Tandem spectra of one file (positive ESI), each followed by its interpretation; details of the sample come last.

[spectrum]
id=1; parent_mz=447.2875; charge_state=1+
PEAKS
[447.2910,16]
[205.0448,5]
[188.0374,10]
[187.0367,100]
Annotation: C28H40NaO3+; most likely C28H40O3 as [M+Na]+. No structure assigned. Confidence 0.91. tR 575 s.

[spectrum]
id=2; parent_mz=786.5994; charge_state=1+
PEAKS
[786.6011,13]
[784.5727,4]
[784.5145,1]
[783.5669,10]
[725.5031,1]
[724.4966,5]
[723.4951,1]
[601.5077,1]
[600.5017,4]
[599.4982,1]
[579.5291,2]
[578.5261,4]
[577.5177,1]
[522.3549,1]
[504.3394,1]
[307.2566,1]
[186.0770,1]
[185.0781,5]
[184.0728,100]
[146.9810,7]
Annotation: The ion is C44H85NO8P+. Class: Glycerophospholipids. Confidence 0.99. tR 695 s.

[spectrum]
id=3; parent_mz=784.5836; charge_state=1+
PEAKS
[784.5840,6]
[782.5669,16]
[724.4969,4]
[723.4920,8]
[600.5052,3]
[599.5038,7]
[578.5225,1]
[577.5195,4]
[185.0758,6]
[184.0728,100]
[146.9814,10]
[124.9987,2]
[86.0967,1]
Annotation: C44H83NO8P+; most likely C44H82NO8P as [M+H]+. No structure assigned. Class: Glycerophospholipids. Confidence 0.98. tR 615 s.

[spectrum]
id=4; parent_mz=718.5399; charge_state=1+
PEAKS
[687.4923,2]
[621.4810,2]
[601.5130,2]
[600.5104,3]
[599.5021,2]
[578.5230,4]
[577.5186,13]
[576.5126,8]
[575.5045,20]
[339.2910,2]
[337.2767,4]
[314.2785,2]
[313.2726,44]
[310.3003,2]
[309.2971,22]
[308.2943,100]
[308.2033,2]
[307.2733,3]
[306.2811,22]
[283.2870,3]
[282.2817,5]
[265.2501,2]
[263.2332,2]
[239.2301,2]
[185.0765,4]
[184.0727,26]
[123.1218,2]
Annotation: The ion is C39H77NO8P+. Confidence 0.95. tR 552 s.

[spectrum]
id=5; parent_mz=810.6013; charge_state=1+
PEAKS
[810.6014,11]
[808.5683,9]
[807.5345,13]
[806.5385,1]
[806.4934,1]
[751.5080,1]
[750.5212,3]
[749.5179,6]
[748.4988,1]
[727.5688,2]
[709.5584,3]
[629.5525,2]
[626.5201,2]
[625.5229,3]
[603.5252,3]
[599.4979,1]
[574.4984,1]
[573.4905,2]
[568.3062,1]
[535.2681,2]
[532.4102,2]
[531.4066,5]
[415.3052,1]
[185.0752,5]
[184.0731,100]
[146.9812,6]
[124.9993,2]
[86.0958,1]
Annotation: C46H85NO8P+; most likely C46H84NO8P as [M+H]+. No structure assigned. Class: Glycerophospholipids. Confidence 0.90. tR 619 s.

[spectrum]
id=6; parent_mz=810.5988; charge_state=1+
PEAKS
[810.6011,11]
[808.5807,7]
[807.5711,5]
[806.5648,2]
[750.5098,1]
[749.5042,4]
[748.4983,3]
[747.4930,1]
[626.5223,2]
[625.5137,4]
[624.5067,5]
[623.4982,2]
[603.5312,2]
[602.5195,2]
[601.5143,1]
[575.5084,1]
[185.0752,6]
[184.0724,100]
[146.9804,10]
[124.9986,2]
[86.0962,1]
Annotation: C46H85NO8P+; most likely C46H84NO8P as [M+H]+. No structure assigned. Confidence 0.94. tR 540 s.

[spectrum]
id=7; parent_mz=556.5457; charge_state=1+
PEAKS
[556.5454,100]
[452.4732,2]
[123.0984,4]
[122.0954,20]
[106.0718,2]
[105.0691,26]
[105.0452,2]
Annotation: C38H70NO+; most likely C38H69NO as [M+H]+. No structure assigned. Class: Fatty Acyls. Confidence 0.99. tR 664 s.
Structure candidates for C38H69NO [M+H]+, most likely first: N-(2-phenylethyl)triacontanamide, CCCCCCCCCCCCCCCCCCCCCCCCCCCCCC(=O)NCCc1ccccc1 (48%); none of these (52%)

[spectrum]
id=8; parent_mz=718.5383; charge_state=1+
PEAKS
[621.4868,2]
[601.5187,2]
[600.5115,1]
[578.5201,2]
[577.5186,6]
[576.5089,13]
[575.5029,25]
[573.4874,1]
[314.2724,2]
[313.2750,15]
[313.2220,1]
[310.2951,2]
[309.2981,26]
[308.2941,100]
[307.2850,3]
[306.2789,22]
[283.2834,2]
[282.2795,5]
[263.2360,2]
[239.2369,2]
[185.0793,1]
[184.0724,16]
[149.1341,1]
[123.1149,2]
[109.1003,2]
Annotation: The ion is C39H77NO8P+. Class: Glycerophospholipids. Confidence 0.95. tR 582 s.

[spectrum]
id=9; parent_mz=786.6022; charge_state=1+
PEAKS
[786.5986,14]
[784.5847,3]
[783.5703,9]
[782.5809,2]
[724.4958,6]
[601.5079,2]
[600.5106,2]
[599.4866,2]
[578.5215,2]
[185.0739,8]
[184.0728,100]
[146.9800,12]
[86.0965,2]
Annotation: The ion is C44H85NO8P+. Class: Glycerophospholipids. Confidence 0.98. tR 780 s.

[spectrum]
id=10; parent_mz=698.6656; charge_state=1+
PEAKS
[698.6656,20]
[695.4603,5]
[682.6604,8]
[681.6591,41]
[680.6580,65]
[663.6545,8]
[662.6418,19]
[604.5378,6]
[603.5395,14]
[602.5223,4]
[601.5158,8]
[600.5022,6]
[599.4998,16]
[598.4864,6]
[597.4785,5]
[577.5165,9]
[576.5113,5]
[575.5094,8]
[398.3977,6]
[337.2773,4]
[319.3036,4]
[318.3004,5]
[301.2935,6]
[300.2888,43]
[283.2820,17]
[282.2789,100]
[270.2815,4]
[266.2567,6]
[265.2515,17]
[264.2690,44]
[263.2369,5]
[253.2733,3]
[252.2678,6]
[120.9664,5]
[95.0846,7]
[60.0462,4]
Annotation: C43H88NO5+; most likely C43H87NO5 as [M+H]+. No structure assigned. Confidence 0.95. tR 655 s.

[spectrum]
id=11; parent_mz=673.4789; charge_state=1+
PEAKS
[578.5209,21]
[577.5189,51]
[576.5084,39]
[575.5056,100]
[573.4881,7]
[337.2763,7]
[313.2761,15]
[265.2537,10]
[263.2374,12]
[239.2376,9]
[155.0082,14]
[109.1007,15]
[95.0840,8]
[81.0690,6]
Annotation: C37H70O8P+; most likely C37H69O8P as [M+H]+. No structure assigned. Class: Glycerophospholipids. Confidence 0.98. tR 644 s.

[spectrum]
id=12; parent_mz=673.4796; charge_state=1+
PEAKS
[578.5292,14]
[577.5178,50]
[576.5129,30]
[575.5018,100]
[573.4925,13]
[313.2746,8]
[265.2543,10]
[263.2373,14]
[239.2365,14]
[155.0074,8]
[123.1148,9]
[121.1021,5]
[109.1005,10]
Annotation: C37H70O8P+; most likely C37H69O8P as [M+H]+. No structure assigned. Class: Glycerophospholipids. Confidence 0.98. tR 596 s.

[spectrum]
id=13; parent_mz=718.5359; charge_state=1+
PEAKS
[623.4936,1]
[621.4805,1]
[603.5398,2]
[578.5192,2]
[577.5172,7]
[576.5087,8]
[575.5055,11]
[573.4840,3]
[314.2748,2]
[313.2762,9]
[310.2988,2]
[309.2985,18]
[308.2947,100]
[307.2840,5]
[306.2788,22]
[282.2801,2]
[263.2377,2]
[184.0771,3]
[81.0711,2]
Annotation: [M+H]+ of PE 34:1, C39H76NO8P. Confidence 0.93. tR 613 s.

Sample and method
Acquired on: maXis
Run type: blank
Method: no injection blank
Data set: GFOP - Food - Plate15 grain
